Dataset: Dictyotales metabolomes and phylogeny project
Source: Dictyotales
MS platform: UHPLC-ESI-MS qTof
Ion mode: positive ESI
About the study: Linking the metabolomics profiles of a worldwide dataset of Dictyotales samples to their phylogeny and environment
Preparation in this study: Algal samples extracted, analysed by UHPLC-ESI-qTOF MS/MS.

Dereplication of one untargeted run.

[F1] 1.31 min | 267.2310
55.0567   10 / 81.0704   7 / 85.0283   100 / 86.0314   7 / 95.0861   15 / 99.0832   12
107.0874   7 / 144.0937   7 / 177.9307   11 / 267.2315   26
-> Ion formula C17H31O2+; adduct and structure open. (p = 0.92).
Assigned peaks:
  267.2315 C17H31O2+ precursor
  95.0861 C7H11+ (loss of C10H20O2)
  85.0283 C4H5O2+ (loss of C13H26)
  81.0704 C6H9+ (loss of C11H22O2)
Structure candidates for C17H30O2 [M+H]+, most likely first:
  Hydroprene, CCOC(=O)C=C(C)C=CCC(C)CCCC(C)C, p=0.24
  none of these, p=0.76

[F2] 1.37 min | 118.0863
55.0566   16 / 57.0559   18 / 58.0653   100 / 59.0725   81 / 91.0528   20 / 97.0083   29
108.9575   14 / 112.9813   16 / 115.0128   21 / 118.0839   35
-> Ion formula C5H12NO2+; adduct and structure open. (p = 1.00).
Assigned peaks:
  58.0653 C3H8N+ (loss of C2H4O2)

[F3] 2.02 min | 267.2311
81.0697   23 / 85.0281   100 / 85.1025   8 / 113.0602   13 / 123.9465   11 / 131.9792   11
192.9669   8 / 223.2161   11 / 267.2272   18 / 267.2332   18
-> Ion formula C17H31O2+; adduct and structure open. (p = 0.98).
Assigned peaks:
  113.0602 C6H9O2+ (loss of C11H22)
  85.0281 C4H5O2+ (loss of C13H26)
  81.0697 C6H9+ (loss of C11H22O2)
Structure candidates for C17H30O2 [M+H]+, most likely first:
  Hydroprene, CCOC(=O)C=C(C)C=CCC(C)CCCC(C)C, p=0.49
  2-dodecyl-2,3-dihydropyran-6-one, CCCCCCCCCCCCC1CC=CC(=O)O1, p=0.03
  none of these, p=0.48

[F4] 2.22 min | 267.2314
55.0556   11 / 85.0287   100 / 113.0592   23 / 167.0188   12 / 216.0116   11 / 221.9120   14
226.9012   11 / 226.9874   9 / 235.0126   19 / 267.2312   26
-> Ion formula C17H31O2+; adduct and structure open. (p = 0.98).
Assigned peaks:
  267.2312 C17H31O2+ precursor
  113.0592 C6H9O2+ (loss of C11H22)
  85.0287 C4H5O2+ (loss of C13H26)
Structure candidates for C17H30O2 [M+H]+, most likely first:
  Hydroprene, CCOC(=O)C=C(C)C=CCC(C)CCCC(C)C, p=0.30
  tridecyl but-3-ynoate, C#CCC(=O)OCCCCCCCCCCCCC, p=0.03
  none of these, p=0.67

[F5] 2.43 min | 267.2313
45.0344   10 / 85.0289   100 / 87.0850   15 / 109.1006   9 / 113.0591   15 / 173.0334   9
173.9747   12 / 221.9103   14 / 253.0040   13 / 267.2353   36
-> Ion formula C17H31O2+; adduct and structure open. (p = 0.94).
Assigned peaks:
  113.0591 C6H9O2+ (loss of C11H22)
  109.1006 C8H13+ (loss of C9H18O2)
  85.0289 C4H5O2+ (loss of C13H26)
  45.0344 C2H5O+
Structure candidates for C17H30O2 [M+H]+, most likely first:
  Hydroprene, CCOC(=O)C=C(C)C=CCC(C)CCCC(C)C, p=0.32
  propan-2-yl 3,7,10-trimethylundeca-2,4-dienoate, CC(C=CCC(C)CCC(C)C)=CC(=O)OC(C)C, p=0.04
  none of these, p=0.64

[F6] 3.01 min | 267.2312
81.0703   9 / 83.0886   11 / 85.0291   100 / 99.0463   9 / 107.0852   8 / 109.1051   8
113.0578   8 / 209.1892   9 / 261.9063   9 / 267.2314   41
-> Ion formula C17H31O2+; adduct and structure open. (p = 0.98).
Assigned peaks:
  267.2314 C17H31O2+ precursor
  209.1892 C14H25O+ (loss of C3H6O)
  107.0852 C8H11+ (loss of C9H20O2)
  85.0291 C4H5O2+ (loss of C13H26)
  81.0703 C6H9+ (loss of C11H22O2)
Structure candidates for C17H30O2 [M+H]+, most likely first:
  Hydroprene, CCOC(=O)C=C(C)C=CCC(C)CCCC(C)C, p=0.24
  none of these, p=0.76

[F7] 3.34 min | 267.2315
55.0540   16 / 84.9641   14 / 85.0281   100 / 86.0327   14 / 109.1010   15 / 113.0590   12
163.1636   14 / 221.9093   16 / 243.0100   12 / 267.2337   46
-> Ion formula C17H31O2+; adduct and structure open. (p = 0.94).
Assigned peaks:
  267.2337 C17H31O2+ precursor
  113.0590 C6H9O2+ (loss of C11H22)
  109.1010 C8H13+ (loss of C9H18O2)
  85.0281 C4H5O2+ (loss of C13H26)
  55.0540 C4H7+
Structure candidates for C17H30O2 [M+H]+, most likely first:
  Hydroprene, CCOC(=O)C=C(C)C=CCC(C)CCCC(C)C, p=0.49
  1-(3,5-dimethylcyclohexyl)cyclooctane-1-carboxylic acid, CC1CC(C)CC(C2(C(=O)O)CCCCCCC2)C1, p=0.03
  none of these, p=0.48

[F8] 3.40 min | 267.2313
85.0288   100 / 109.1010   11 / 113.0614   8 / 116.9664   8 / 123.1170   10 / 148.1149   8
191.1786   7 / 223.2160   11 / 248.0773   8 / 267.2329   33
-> Ion formula C17H31O2+; adduct and structure open. (p = 0.95).
Assigned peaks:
  267.2329 C17H31O2+ precursor
  191.1786 C14H23+ (loss of C3H8O2)
  123.1170 C9H15+ (loss of C8H16O2)
  109.1010 C8H13+ (loss of C9H18O2)
  85.0288 C4H5O2+ (loss of C13H26)
Structure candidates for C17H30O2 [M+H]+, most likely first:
  Hydroprene, CCOC(=O)C=C(C)C=CCC(C)CCCC(C)C, p=0.46
  ethyl 3,7,10,10-tetramethylundeca-2,4-dienoate, CCOC(=O)C=C(C)C=CCC(C)CCC(C)(C)C, p=0.04
  propan-2-yl 3,7,10-trimethylundeca-2,4-dienoate, CC(C=CCC(C)CCC(C)C)=CC(=O)OC(C)C, p=0.04
  none of these, p=0.46
